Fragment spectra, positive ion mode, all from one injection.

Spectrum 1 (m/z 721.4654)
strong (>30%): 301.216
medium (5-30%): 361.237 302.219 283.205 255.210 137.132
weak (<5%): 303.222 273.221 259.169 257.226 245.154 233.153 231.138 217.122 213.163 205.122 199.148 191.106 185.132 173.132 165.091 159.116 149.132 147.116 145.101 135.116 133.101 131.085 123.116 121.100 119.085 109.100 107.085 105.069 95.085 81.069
Unknown. Retention time: 14.2 min.

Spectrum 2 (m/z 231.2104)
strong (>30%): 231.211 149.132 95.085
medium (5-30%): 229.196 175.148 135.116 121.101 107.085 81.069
The ion is C17H27+. Retention time: 13.9 min.
Assigned peaks: 81.069 C6H9+; 95.085 C7H11+; 107.085 C8H11+; 149.132 C11H17+; 175.148 C13H19+; 231.211 precursor

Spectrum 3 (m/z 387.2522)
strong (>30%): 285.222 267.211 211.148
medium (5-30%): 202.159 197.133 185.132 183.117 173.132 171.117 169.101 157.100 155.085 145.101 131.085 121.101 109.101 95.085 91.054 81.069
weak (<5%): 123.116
The ion is C24H35O4+. Retention time: 14.2 min.
Assigned peaks: 81.069 C6H9+; 91.054 C7H7+; 95.085 C7H11+; 109.101 C8H13+; 155.085 C12H11+; 267.211 C20H27+; 285.222 C20H29O+

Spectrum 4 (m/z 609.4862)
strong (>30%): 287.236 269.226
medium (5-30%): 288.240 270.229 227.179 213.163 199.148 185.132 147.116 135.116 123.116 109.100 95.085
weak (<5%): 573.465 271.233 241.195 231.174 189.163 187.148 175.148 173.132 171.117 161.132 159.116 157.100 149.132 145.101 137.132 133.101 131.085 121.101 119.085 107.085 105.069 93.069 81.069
The ion is C40H65O4+. Retention time: 14.4 min.
Assigned peaks: 95.085 C7H11+; 109.100 C8H13+; 123.116 C9H15+; 149.132 C11H17+; 199.148 C15H19+; 213.163 C16H21+; 227.179 C17H23+; 269.226 C20H29+; 287.236 C20H31O+

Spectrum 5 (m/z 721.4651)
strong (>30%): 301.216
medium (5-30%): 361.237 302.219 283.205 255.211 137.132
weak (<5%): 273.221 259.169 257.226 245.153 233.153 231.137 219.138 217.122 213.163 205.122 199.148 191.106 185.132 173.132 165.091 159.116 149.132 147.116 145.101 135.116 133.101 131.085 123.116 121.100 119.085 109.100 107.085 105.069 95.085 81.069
No annotation. Retention time: 14.2 min.

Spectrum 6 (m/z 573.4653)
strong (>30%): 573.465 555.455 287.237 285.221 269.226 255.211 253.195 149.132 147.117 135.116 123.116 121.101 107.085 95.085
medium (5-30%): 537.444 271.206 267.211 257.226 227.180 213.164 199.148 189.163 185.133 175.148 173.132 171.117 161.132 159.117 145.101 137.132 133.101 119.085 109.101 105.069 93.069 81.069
Ion formula probably C40H61O2+. Retention time: 14.5 min.
Assigned peaks: 81.069 C6H9+; 93.069 C7H9+; 95.085 C7H11+; 105.069 C8H9+; 107.085 C8H11+; 109.101 C8H13+; 119.085 C9H11+; 123.116 C9H15+; 137.132 C10H17+; 149.132 C11H17+; 161.132 C12H17+; 175.148 C13H19+; 189.163 C14H21+; 199.148 C15H19+; 213.164 C16H21+; 227.180 C17H23+; 253.195 C19H25+; 255.211 C19H27+; 257.226 C19H29+; 267.211 C20H27+; 269.226 C20H29+; 271.206 C19H27O+; 285.221 C20H29O+; 287.237 C20H31O+; 537.444 C40H57+; 555.455 C40H59O+; 573.465 precursor

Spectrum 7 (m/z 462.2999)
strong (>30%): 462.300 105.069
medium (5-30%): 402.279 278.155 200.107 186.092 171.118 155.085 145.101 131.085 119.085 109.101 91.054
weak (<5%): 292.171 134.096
The ion is C30H40NO3+. Retention time: 14.7 min.
Assigned peaks: 91.054 C7H7+; 105.069 C8H9+; 109.101 C8H13+; 119.085 C9H11+; 134.096 C9H12N+; 155.085 C12H11+; 186.092 C12H12NO+; 200.107 C13H14NO+; 402.279 C28H36NO+; 462.300 precursor
Candidates for C30H39NO3 [M+H]+, with the chance of each: C=C1CCC2CCC3=C(C(CC(C)=CC(OC(C)=O)C1)N(CCc1ccccc1)C3=O)C2(C)C (in silico) (0.06); C=C1CCC2C(C)(COC(C)=O)CCCC2(C)C1C=CC1=CCN(CCc2ccccc2)C1=O (in silico) (0.05); other (0.89)

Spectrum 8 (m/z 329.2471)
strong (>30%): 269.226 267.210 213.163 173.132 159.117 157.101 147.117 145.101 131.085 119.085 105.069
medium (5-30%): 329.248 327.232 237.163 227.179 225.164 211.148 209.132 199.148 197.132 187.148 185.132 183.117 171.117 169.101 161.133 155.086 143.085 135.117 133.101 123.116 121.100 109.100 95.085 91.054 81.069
The ion is C22H33O2+. Retention time: 15.0 min.
Assigned peaks: 81.069 C6H9+; 91.054 C7H7+; 95.085 C7H11+; 105.069 C8H9+; 109.100 C8H13+; 119.085 C9H11+; 123.116 C9H15+; 143.085 C11H11+; 155.086 C12H11+; 161.133 C12H17+; 187.148 C14H19+; 199.148 C15H19+; 213.163 C16H21+; 227.179 C17H23+; 267.210 C20H27+; 269.226 C20H29+; 329.248 precursor

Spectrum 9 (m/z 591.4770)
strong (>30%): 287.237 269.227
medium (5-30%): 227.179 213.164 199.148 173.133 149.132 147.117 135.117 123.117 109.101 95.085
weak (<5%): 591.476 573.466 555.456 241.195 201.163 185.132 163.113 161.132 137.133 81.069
Ion formula probably C40H63O3+. This ion alone may not settle the call. Retention time: 14.6 min.
Assigned peaks: 95.085 C7H11+; 109.101 C8H13+; 123.117 C9H15+; 149.132 C11H17+; 161.132 C12H17+; 199.148 C15H19+; 213.164 C16H21+; 227.179 C17H23+; 269.227 C20H29+; 287.237 C20H31O+; 573.466 C40H61O2+; 591.476 precursor

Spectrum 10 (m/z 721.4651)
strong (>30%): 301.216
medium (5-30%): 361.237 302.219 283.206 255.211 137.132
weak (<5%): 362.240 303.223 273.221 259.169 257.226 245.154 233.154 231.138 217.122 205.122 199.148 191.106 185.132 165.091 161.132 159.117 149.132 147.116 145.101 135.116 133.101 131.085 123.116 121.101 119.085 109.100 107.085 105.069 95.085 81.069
Unassigned. Retention time: 14.2 min.

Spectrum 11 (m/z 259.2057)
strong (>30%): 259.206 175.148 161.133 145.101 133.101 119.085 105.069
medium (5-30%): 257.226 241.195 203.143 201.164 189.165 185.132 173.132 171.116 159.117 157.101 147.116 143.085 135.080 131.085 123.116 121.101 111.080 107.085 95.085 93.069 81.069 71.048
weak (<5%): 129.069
The ion is C18H27O+. Retention time: 15.3 min.
Assigned peaks: 71.048 C4H7O+; 81.069 C6H9+; 93.069 C7H9+; 95.085 C7H11+; 105.069 C8H9+; 107.085 C8H11+; 111.080 C7H11O+; 119.085 C9H11+; 123.116 C9H15+; 129.069 C10H9+; 135.080 C9H11O+; 143.085 C11H11+; 161.133 C12H17+; 175.148 C13H19+; 201.164 C15H21+; 203.143 C14H19O+; 241.195 C18H25+; 259.206 precursor

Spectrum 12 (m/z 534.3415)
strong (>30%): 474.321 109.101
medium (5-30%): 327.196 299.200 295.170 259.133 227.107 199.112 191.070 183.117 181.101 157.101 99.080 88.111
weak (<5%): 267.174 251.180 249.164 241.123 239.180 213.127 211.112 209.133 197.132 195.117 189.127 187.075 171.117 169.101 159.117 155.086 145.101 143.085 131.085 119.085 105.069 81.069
The ion is C30H48NO7+. Retention time: 15.2 min.
Assigned peaks: 88.111 C5H14N+; 99.080 C6H11O+; 109.101 C8H13+; 143.085 C11H11+; 181.101 C14H13+; 191.070 C11H11O3+; 199.112 C14H15O+; 227.107 C15H15O2+; 259.133 C16H19O3+; 267.174 C19H23O+; 299.200 C20H27O2+; 327.196 C21H27O3+; 474.321 C28H44NO5+

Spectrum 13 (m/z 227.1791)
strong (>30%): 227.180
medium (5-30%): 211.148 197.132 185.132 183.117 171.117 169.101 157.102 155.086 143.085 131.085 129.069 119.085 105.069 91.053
The ion is C17H23+. Retention time: 14.5 min.
Assigned peaks: 91.053 C7H7+; 105.069 C8H9+; 119.085 C9H11+; 129.069 C10H9+; 143.085 C11H11+; 155.086 C12H11+; 227.180 precursor

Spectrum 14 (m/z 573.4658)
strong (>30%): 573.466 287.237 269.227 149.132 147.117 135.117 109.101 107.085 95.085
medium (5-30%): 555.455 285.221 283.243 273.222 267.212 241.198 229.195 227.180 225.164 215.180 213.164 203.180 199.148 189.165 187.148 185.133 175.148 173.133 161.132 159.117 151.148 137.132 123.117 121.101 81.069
Ion formula probably C40H61O2+. Likely class: Prenol lipids. Retention time: 15.2 min.
Assigned peaks: 81.069 C6H9+; 95.085 C7H11+; 107.085 C8H11+; 109.101 C8H13+; 123.117 C9H15+; 137.132 C10H17+; 149.132 C11H17+; 151.148 C11H19+; 161.132 C12H17+; 175.148 C13H19+; 187.148 C14H19+; 199.148 C15H19+; 203.180 C15H23+; 215.180 C16H23+; 225.164 C17H21+; 229.195 C17H25+; 269.227 C20H29+; 273.222 C19H29O+; 285.221 C20H29O+; 287.237 C20H31O+; 555.455 C40H59O+; 573.466 precursor

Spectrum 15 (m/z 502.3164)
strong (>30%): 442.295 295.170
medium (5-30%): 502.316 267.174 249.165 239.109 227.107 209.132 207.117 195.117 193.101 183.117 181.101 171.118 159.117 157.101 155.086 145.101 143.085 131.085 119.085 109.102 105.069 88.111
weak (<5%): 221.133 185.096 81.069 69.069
The ion is C29H44NO6+. Likely class: Prenol lipids. Retention time: 15.0 min.
Assigned peaks: 88.111 C5H14N+; 105.069 C8H9+; 109.102 C8H13+; 119.085 C9H11+; 143.085 C11H11+; 155.086 C12H11+; 181.101 C14H13+; 185.096 C13H13O+; 193.101 C15H13+; 195.117 C15H15+; 207.117 C16H15+; 209.132 C16H17+; 221.133 C17H17+; 227.107 C15H15O2+; 267.174 C19H23O+; 295.170 C20H23O2+; 442.295 C27H40NO4+; 502.316 precursor

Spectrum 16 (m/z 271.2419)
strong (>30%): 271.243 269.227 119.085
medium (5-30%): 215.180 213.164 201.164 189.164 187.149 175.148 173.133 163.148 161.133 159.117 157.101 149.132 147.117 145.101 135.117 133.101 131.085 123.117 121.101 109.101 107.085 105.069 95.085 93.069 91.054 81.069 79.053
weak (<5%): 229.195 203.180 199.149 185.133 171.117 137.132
The ion is C20H31+. Retention time: 15.3 min.
Assigned peaks: 79.053 C6H7+; 81.069 C6H9+; 91.054 C7H7+; 93.069 C7H9+; 95.085 C7H11+; 105.069 C8H9+; 107.085 C8H11+; 109.101 C8H13+; 119.085 C9H11+; 123.117 C9H15+; 137.132 C10H17+; 149.132 C11H17+; 161.133 C12H17+; 163.148 C12H19+; 175.148 C13H19+; 187.149 C14H19+; 189.164 C14H21+; 203.180 C15H23+; 229.195 C17H25+; 271.243 precursor

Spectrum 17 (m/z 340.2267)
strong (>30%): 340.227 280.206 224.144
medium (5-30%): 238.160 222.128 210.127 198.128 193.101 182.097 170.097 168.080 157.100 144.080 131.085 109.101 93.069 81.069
The ion is C22H30NO2+. Retention time: 14.2 min.
Assigned peaks: 81.069 C6H9+; 93.069 C7H9+; 109.101 C8H13+; 144.080 C10H10N+; 168.080 C12H10N+; 170.097 C12H12N+; 182.097 C13H12N+; 193.101 C15H13+; 210.127 C15H16N+; 222.128 C16H16N+; 224.144 C16H18N+; 280.206 C20H26N+; 340.227 precursor
Candidates for C22H29NO2 [M+H]+, with the chance of each: CC(=O)OC1CCC2(C)C(=CCC3C4CC=C(C#N)C4(C)CCC32)C1 (0.30); CC(=O)OC1CCC2C(=CCC3C2CCC2(C)C(=CC#N)CCC32)C1 (0.04); other (0.66)

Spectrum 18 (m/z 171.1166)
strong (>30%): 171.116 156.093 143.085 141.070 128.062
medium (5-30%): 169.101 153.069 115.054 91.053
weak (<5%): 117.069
The ion is C13H15+. May be an in-source fragment of scan 13. Retention time: 14.5 min.
Assigned peaks: 91.053 C7H7+; 115.054 C9H7+; 117.069 C9H9+; 128.062 C10H8+•; 141.070 C11H9+; 143.085 C11H11+; 156.093 C12H12+•

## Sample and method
Sample origin: Dictyota pulchella
Mass spectrometer: impact II
Preparation in this study: Organic extracts (MeOH; BuOH and EtOAc fractions of Dichothrix) analyzed by LC-MS/MS on a Bruker impact II.
Dataset: Sea Urchin Feeding studies
